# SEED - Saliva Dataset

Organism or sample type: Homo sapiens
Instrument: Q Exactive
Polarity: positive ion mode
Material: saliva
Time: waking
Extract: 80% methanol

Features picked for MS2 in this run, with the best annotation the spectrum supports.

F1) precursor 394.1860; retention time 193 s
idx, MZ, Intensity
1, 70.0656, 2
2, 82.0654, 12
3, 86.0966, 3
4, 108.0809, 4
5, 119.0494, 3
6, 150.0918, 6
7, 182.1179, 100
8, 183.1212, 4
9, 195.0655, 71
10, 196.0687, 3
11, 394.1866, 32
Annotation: Ion formula C20H28NO7+; adduct and structure open. Likely class: Benzene and substituted derivatives.
Fragment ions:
  m/z 82.0654 C5H8N+
  m/z 150.0918 C9H12NO+
  m/z 182.1179 C10H16NO2+
  m/z 195.0655 C10H11O4+
  m/z 394.1866 C20H28NO7+ precursor

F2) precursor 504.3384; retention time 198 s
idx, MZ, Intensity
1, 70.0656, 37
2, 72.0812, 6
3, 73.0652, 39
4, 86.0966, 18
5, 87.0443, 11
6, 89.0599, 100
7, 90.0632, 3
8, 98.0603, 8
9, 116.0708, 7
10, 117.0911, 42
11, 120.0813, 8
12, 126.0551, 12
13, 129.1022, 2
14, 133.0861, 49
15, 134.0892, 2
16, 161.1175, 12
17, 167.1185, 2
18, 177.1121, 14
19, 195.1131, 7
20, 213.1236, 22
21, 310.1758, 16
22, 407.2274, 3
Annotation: Ion formula C22H50NO11+; adduct and structure open. Likely class: Organooxygen compounds.
Fragment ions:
  m/z 73.0652 C4H9O+
  m/z 87.0443 C4H7O2+
  m/z 89.0599 C4H9O2+
  m/z 117.0911 C6H13O2+
  m/z 133.0861 C6H13O3+
  m/z 161.1175 C8H17O3+
  m/z 177.1121 C8H17O4+

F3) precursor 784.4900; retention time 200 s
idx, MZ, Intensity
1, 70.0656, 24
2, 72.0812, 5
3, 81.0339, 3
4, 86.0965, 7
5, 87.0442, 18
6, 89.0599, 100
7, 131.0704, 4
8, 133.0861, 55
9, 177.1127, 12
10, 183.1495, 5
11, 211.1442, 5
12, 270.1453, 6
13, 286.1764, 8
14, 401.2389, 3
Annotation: Ion formula C34H74NO18+; adduct and structure open. Likely class: Organooxygen compounds.
Fragment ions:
  m/z 87.0442 C4H7O2+
  m/z 89.0599 C4H9O2+
  m/z 133.0861 C6H13O3+
  m/z 177.1127 C8H17O4+
